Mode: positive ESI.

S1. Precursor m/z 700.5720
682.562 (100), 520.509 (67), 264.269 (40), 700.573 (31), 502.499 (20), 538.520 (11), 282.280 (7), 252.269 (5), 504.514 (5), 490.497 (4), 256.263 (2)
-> hexosylceramide; HexCer 18:1;O2/16:0; C40H77NO8; [M+H]+. Retention time: 369 s.
Peak formulas, by exact mass: 700.573 precursor; 682.562 C40H76NO7+; 538.520 C34H68NO3+; 520.509 C34H66NO2+; 504.514 C34H66NO+; 502.499 C34H64NO+; 490.497 C33H64NO+; 282.280 C18H36NO+; 264.269 C18H34N+; 252.269 C17H34N+

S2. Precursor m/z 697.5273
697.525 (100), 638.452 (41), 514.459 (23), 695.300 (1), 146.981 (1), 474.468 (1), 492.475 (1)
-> Lipid SM 32:1;O2 (C37H75N2O6P, [M+Na]+); chains and positions are not fixed. Confidence 0.96. Retention time: 306 s.
Peak formulas, by exact mass: 697.525 precursor; 638.452 C34H66NNaO6P+

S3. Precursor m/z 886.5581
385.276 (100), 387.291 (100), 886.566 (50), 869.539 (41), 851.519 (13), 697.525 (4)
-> Ion C50H81NO10P+, likely [M+NH4]+ of C50H77O10P; structure open. Likely class: Glycerophospholipids. Confidence 0.98. Retention time: 301 s.
Peak formulas, by exact mass: 886.566 precursor; 851.519 C50H76O9P+; 387.291 C25H39O3+; 385.276 C25H37O3+

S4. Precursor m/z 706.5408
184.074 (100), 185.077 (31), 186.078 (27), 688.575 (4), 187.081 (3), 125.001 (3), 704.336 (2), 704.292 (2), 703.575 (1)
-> Lipid: PC 30:0 (C38H76NO8P, [M+H]+). Retention time: 345 s.
Peak formulas, by exact mass: 184.074 C5H15NO4P+

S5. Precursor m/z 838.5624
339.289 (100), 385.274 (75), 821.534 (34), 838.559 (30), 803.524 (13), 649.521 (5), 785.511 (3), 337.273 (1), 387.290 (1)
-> Tentative composition C46H81NO10P+. Retention time: 314 s.
Peak formulas, by exact mass: 838.559 precursor; 821.534 C46H78O10P+; 803.524 C46H76O9P+; 339.289 C21H39O3+

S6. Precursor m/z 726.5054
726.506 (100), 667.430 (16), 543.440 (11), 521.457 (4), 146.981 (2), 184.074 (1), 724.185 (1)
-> Lipid PC 30:1 (C38H74NO8P, [M+Na]+); chains and positions are not fixed. Confidence 0.98. Retention time: 321 s.
Peak formulas, by exact mass: 726.506 precursor; 667.430 C35H65NaO8P+; 146.981 C2H5NaO4P+

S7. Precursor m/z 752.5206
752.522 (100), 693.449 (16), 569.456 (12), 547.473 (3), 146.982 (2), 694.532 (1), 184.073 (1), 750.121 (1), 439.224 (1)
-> Ion C40H76NNaO8P+, likely [M+Na]+ of C40H76NO8P; structure open. Likely class: Glycerophospholipids. Confidence 0.98. Retention time: 332 s.
Peak formulas, by exact mass: 752.522 precursor; 693.449 C37H67NaO8P+; 146.982 C2H5NaO4P+

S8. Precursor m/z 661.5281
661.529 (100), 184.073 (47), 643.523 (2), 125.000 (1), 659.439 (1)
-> Ion C36H74N2O6P+, likely [M+H]+ of C36H73N2O6P; structure open. Likely class: Sphingolipids. Confidence 0.99. Retention time: 280 s.
Peak formulas, by exact mass: 661.529 precursor; 184.073 C5H15NO4P+

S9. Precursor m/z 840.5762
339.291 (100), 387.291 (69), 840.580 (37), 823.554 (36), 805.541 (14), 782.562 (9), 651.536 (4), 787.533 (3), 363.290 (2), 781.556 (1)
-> Ion C46H83NO10P+, likely [M+NH4]+ of C46H79O10P; structure open. Likely class: Glycerophospholipids. Confidence 0.99. Retention time: 337 s.
Peak formulas, by exact mass: 840.580 precursor; 823.554 C46H80O10P+; 805.541 C46H78O9P+; 387.291 C25H39O3+; 339.291 C21H39O3+

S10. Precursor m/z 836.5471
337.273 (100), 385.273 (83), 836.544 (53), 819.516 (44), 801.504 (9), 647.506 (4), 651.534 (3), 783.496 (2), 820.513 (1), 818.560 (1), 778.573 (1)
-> Ion C46H79NO10P+, likely [M+NH4]+ of C46H75O10P; structure open. Likely class: Glycerophospholipids. Confidence 0.98. Retention time: 286 s.
Peak formulas, by exact mass: 836.544 precursor; 819.516 C46H76O10P+; 801.504 C46H74O9P+; 337.273 C21H37O3+

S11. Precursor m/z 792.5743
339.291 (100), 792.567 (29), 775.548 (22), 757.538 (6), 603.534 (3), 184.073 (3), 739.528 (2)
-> Ion C42H83NO10P+, likely [M+NH4]+ of C42H79O10P; structure open. Likely class: Glycerophospholipids. Confidence 0.97. Retention time: 346 s.
Peak formulas, by exact mass: 792.567 precursor; 775.548 C42H80O10P+; 757.538 C42H78O9P+; 339.291 C21H39O3+

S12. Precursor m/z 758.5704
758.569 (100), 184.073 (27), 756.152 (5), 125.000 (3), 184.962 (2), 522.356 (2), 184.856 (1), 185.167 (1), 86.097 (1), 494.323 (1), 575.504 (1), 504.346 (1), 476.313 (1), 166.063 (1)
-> Level 3: PC 34:2 | C42H80NO8P | [M+H]+. Retention time: 366 s.
Peak formulas, by exact mass: 758.569 precursor; 522.356 C26H53NO7P+; 184.073 C5H15NO4P+; 125.000 C2H6O4P+; 86.097 C5H12N+

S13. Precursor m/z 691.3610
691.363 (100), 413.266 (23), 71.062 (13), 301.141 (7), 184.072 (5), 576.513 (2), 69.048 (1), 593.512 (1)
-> Unassigned. Retention time: 285 s.

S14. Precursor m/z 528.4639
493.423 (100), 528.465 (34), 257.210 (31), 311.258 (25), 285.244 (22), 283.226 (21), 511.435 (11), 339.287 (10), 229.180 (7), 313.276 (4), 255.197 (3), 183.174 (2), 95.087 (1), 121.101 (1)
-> Lipid: DG 28:1 (C31H58O5, [M+NH4]+). Only the total of carbons and double bonds is known. Retention time: 376 s.
Peak formulas, by exact mass: 528.465 precursor; 511.435 C31H59O5+; 493.423 C31H57O4+; 311.258 C19H35O3+; 285.244 C17H33O3+; 283.226 C17H31O3+; 257.210 C15H29O3+; 229.180 C13H25O3+

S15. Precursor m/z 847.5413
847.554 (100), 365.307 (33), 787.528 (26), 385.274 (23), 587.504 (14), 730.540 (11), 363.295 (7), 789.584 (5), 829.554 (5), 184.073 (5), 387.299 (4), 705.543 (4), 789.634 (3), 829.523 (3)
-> Unknown. Retention time: 327 s.

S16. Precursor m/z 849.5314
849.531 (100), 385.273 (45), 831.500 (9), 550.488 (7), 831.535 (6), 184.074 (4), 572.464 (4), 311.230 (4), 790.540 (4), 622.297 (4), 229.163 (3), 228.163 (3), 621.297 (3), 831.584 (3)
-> Not annotated. Retention time: 283 s.

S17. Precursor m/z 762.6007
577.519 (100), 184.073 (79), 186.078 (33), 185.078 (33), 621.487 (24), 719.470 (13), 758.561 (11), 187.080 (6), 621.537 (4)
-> phosphatidylcholine; PC 34:0; C42H84NO8P; [M+H]+. Retention time: 376 s.
Peak formulas, by exact mass: 621.537 C39H74O3P+; 621.487 C34H70O7P+; 577.519 C37H69O4+; 184.073 C5H15NO4P+

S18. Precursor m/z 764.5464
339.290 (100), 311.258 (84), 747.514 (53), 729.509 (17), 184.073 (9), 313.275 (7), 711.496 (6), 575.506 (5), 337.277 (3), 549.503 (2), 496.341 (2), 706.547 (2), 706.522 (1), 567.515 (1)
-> Tentative composition C40H79NO10P+. Retention time: 313 s.
Peak formulas, by exact mass: 747.514 C40H76O10P+; 729.509 C40H74O9P+; 711.496 C40H72O8P+; 575.506 C37H67O4+; 339.290 C21H39O3+; 313.275 C19H37O3+; 311.258 C19H35O3+; 184.073 C5H15NO4P+

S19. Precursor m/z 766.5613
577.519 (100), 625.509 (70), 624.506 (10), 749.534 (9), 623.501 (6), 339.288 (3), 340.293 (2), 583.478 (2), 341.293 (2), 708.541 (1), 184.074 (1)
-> phosphatidylglycerol (or its isomer BMP); PG 34:1; C40H77O10P; [M+NH4]+. Only the total of carbons and double bonds is known. Retention time: 362 s.
Peak formulas, by exact mass: 749.534 C40H78O10P+; 623.501 C34H72O7P+; 577.519 C37H69O4+

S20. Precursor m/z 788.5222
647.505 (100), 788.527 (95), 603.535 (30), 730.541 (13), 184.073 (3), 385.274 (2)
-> [M+H]+ of PE 40:8, C45H74NO8P (rule-based lipid annotation). Retention time: 357 s.
Peak formulas, by exact mass: 788.527 precursor; 647.505 C43H67O4+; 603.535 C39H71O4+

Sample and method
Species: Homo sapiens
Strain: HuH-7_Lok
Dose: 200 µM oleate for 24 h
Treatment: BSA-oleate
Genotype: PPP1R3B knockdown (shRNA)
Material: HuH-7_Lok liver cell line cells
Medium: delipidated serum DMEM
Dataset: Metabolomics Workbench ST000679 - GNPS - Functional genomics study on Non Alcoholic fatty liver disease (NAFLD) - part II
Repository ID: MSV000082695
